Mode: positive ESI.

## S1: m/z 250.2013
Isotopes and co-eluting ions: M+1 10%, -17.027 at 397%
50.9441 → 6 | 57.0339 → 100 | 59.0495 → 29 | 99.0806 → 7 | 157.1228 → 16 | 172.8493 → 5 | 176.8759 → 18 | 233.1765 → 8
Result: Best ion formula, uncertain: C12H28NO4+. Estimated probability 0.67. Elutes at 11.6 min. Collision energy 35.
Assigned peaks: 233.1765 = C12H25O4+; 157.1228 = C9H17O2+; 99.0806 = C6H11O+; 59.0495 = C3H7O+; 57.0339 = C3H5O+
Ranked candidates for C12H24O4 [M+NH4]+: C=CCOCC(C)OCC(C)OCC(C)O (0.31); 2-[2-(2-prop-2-enoxypropoxy)propoxy]propan-1-ol, C=CCOC(C)COC(C)COC(C)CO (0.05); none of these (0.64)

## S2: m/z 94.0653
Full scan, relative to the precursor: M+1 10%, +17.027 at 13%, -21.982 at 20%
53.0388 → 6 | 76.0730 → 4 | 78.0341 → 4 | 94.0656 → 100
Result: The ion is C6H8N+. Estimated probability 1.00. Elutes at 11.6 min. Collision energy 35.
Assigned peaks: 94.0656 = precursor; 78.0341 = C5H4N+; 53.0388 = C4H5+

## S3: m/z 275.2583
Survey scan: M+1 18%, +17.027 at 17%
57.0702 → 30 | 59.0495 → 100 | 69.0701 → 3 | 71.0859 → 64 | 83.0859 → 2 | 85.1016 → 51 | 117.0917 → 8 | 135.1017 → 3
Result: Likely formula C16H34O3 ([M+H]+, ion C16H35O3+). Estimated probability 0.99. Elutes at 11.6 min. Collision energy 35.
Assigned peaks: 117.0917 = C6H13O2+; 85.1016 = C6H13+; 71.0859 = C5H11+; 59.0495 = C3H7O+; 57.0702 = C4H9+
Ranked candidates for C16H34O3 [M+H]+: 1-(1-decoxypropan-2-yloxy)propan-2-ol, CCCCCCCCCCOCC(C)OCC(C)O (0.11); CC(C)CCCC(C)CCOCC(C)OCC(C)O (in silico) (0.08); none of these (0.81)

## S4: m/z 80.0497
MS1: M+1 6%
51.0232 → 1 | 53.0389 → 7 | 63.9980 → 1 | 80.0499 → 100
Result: The ion is C5H6N+. Possibly formed in the source. Estimated probability 1.00. Elutes at 11.6 min. Collision energy 35.
Assigned peaks: 80.0499 = precursor; 53.0389 = C4H5+; 51.0232 = C4H3+

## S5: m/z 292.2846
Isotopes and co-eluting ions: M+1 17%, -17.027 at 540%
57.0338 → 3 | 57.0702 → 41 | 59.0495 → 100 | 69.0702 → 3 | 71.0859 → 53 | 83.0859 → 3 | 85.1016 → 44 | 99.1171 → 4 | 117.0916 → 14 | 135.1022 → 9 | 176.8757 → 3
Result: Likely formula C16H34O3 ([M+NH4]+, ion C16H38NO3+). Estimated probability 0.95. Elutes at 11.6 min. Collision energy 35.
Assigned peaks: 135.1022 = C6H15O3+; 117.0916 = C6H13O2+; 99.1171 = C7H15+; 85.1016 = C6H13+; 71.0859 = C5H11+; 59.0495 = C3H7O+; 57.0702 = C4H9+

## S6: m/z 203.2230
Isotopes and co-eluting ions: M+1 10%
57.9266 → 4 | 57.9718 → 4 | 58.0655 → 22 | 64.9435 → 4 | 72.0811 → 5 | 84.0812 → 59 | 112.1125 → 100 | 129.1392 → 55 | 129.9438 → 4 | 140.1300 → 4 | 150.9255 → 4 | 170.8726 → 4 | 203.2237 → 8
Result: Putatively Spermine (C10H26N4, [M+H]+): NCCCNCCCCNCCCN. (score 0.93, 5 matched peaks). Elutes at 11.6 min. Collision energy 35.
Assigned peaks: 203.2237 = precursor; 129.1392 = C7H17N2+ (piece *CCCCNCCCN); 84.0812 = C5H10N+; 72.0811 = C4H10N+; 58.0655 = C3H8N+

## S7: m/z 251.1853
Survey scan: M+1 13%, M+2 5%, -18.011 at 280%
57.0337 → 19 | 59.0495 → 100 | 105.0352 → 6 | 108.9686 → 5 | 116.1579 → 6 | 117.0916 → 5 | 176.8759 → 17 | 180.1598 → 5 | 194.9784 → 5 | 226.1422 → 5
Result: The ion is C12H27O5+. Another ion of the same compound would help confirm this. Estimated probability 0.96. Elutes at 11.7 min. Collision energy 35.
Assigned peaks: 117.0916 = C6H13O2+; 59.0495 = C3H7O+; 57.0337 = C3H5O+

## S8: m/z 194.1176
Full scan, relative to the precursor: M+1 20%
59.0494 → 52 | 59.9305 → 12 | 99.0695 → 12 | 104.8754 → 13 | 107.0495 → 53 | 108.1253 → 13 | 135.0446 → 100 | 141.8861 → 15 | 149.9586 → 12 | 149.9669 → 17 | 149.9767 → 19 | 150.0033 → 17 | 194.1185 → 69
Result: The ion is C11H16NO2+. Estimated probability 0.94. Elutes at 11.7 min. Collision energy 35.
Assigned peaks: 194.1185 = precursor; 135.0446 = C8H7O2+; 107.0495 = C7H7O+; 59.0494 = C3H7O+

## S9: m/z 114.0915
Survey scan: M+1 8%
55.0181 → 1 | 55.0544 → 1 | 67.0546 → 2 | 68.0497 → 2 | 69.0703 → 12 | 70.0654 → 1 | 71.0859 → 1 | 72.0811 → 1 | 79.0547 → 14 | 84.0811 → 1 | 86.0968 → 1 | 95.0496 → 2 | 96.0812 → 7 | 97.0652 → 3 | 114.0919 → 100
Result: The ion is C6H12NO+. Estimated probability 1.00. Elutes at 11.7 min. Collision energy 35.
Assigned peaks: 114.0919 = precursor; 97.0652 = C6H9O+; 96.0812 = C6H10N+; 86.0968 = C5H12N+; 84.0811 = C5H10N+; 79.0547 = C6H7+; 72.0811 = C4H10N+; 71.0859 = C5H11+; 70.0654 = C4H8N+; 69.0703 = C5H9+; 68.0497 = C4H6N+; 67.0546 = C5H7+; 55.0544 = C4H7+; 55.0181 = C3H3O+

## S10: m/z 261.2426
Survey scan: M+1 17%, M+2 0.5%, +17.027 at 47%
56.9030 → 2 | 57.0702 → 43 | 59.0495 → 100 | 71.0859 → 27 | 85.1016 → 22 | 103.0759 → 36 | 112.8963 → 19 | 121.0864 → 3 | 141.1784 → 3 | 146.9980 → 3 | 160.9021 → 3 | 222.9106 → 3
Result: Likely formula C15H32O3 ([M+H]+, ion C15H33O3+). Estimated probability 0.97. Elutes at 11.7 min. Collision energy 35.
Assigned peaks: 103.0759 = C5H11O2+; 85.1016 = C6H13+; 71.0859 = C5H11+; 59.0495 = C3H7O+; 57.0702 = C4H9+
Ranked candidates for C15H32O3 [M+H]+: 1-[2-(2-methoxyethoxy)ethoxy]decane, CCCCCCCCCCOCCOCCOC (0.45); none of these (0.55)

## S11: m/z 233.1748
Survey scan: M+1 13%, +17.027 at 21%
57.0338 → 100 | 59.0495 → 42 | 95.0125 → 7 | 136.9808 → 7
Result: The ion is C12H25O4+. Estimated probability 0.97. Elutes at 11.7 min. Collision energy 35.
Assigned peaks: 59.0495 = C3H7O+; 57.0338 = C3H5O+
Ranked candidates: 3-[3-(3-prop-2-enoxypropoxy)propoxy]propan-1-ol, C=CCOCCCOCCCOCCCO as [M+H]+ (0.09); Tetrapropylene glycol, CC(O)COC(C)COC(C)COC(C)CO as [M+H-H2O]+ (0.05); none of these (0.86)

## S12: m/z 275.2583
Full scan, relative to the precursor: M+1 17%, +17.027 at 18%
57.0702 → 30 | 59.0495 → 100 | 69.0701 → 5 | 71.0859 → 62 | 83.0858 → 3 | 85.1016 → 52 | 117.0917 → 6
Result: Likely formula C16H34O3 ([M+H]+, ion C16H35O3+). Estimated probability 0.99. Elutes at 11.7 min. Collision energy 35.
Assigned peaks: 117.0917 = C6H13O2+; 85.1016 = C6H13+; 71.0859 = C5H11+; 69.0701 = C5H9+; 59.0495 = C3H7O+; 57.0702 = C4H9+
Ranked candidates for C16H34O3 [M+H]+: 1-(1-decoxypropan-2-yloxy)propan-2-ol, CCCCCCCCCCOCC(C)OCC(C)O (0.11); CC(C)CCCC(C)CCOCC(C)OCC(C)O (in silico) (0.08); none of these (0.81)

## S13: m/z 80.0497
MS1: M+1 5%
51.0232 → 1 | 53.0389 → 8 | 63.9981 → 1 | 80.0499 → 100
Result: The ion is C5H6N+. Possibly formed in the source. Estimated probability 1.00. Elutes at 11.7 min. Collision energy 35.
Assigned peaks: 80.0499 = precursor; 53.0389 = C4H5+; 51.0232 = C4H3+

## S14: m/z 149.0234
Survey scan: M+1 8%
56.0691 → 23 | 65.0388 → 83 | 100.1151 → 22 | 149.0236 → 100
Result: The ion is C8H5O3+. Estimated probability 1.00. Elutes at 11.7 min. Collision energy 35.
Assigned peaks: 149.0236 = precursor; 65.0388 = C5H5+

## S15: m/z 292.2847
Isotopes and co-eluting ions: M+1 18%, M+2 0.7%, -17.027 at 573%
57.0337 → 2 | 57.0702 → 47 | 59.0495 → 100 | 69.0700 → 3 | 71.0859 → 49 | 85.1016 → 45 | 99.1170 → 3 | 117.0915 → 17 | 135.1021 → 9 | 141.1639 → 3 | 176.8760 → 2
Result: Likely formula C16H34O3 ([M+NH4]+, ion C16H38NO3+). Estimated probability 0.95. Elutes at 11.7 min. Collision energy 35.
Assigned peaks: 135.1021 = C6H15O3+; 117.0915 = C6H13O2+; 85.1016 = C6H13+; 71.0859 = C5H11+; 59.0495 = C3H7O+; 57.0702 = C4H9+

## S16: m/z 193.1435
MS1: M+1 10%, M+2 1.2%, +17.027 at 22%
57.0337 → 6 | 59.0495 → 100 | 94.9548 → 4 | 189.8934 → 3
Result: The ion is C9H21O4+. Estimated probability 0.98. Elutes at 11.7 min. Collision energy 35.
Assigned peaks: 59.0495 = C3H7O+; 57.0337 = C3H5O+
Ranked candidates for C9H20O4 [M+H]+: 2-[2-(2-hydroxypropoxy)propoxy]propan-1-ol, CC(O)COC(C)COC(C)CO (0.30); CC(CO)OCCCOCCCO (in silico) (0.03); none of these (0.67)

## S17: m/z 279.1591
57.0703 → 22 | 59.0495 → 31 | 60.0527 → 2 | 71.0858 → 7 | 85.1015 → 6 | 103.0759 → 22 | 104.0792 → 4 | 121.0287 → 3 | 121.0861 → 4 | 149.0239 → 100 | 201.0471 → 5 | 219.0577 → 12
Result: The ion is C16H23O4+. Estimated probability 1.00. Elutes at 11.7 min. Collision energy 35.
Assigned peaks: 149.0239 = C8H5O3+; 103.0759 = C5H11O2+; 85.1015 = C6H13+; 71.0858 = C5H11+; 59.0495 = C3H7O+; 57.0703 = C4H9+
Ranked candidates for C16H22O4 [M+H]+: Octyl hydrogen phthalate, CCCCCCCCOC(=O)c1ccccc1C(=O)O (0.15); Diisobutyl phthalate, CC(C)COC(=O)c1ccccc1C(=O)OCC(C)C (0.06); Dibutyl phthalate, CCCCOC(=O)c1ccccc1C(=O)OCCCC (0.05); none of these (0.74)

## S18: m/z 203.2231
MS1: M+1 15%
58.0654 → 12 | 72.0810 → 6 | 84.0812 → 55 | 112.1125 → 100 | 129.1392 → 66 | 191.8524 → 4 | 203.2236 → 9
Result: C10H26N4, seen as [M+H]+. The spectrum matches Spermine, NCCCNCCCCNCCCN (MSI level 2). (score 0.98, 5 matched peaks). Elutes at 11.7 min. Collision energy 35.
Assigned peaks: 203.2236 = precursor; 129.1392 = C7H17N2+ (piece *CCCCNCCCN); 84.0812 = C5H10N+; 72.0810 = C4H10N+; 58.0654 = C3H8N+

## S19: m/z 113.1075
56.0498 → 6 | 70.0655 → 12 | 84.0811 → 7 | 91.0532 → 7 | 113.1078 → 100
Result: Likely formula C6H12N2 ([M+H]+, ion C6H13N2+). Estimated probability 0.90. Elutes at 11.8 min. Collision energy 35.
Assigned peaks: 113.1078 = precursor; 84.0811 = C5H10N+; 70.0655 = C4H8N+; 56.0498 = C3H6N+
Ranked candidates for C6H12N2 [M+H]+: 1,4-Diazabicyclo[2.2.2]octane, C1CN2CCN1CC2 (0.43); none of these (0.57)

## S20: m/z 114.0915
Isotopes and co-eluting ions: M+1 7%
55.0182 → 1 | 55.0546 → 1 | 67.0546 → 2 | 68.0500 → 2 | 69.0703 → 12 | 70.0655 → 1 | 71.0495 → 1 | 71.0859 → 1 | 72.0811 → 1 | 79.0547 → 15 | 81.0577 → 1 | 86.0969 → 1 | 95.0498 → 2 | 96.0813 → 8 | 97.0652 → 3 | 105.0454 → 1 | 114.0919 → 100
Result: The ion is C6H12NO+. Estimated probability 1.00. Elutes at 11.8 min. Collision energy 35.
Assigned peaks: 114.0919 = precursor; 97.0652 = C6H9O+; 96.0813 = C6H10N+; 86.0969 = C5H12N+; 79.0547 = C6H7+; 72.0811 = C4H10N+; 71.0495 = C4H7O+; 69.0703 = C5H9+; 68.0500 = C4H6N+; 67.0546 = C5H7+; 55.0546 = C4H7+; 55.0182 = C3H3O+

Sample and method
Organism: Vibrio cholerae
MS platform: Thermo Fusion Orbitrap
Study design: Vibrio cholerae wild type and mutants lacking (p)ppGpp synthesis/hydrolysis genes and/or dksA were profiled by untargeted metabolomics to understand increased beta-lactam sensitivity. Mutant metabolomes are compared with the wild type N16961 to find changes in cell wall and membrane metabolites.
Genotype: wild type
Method: hilic pos
Strain: N16961 background
Material: bacterial cells
Title: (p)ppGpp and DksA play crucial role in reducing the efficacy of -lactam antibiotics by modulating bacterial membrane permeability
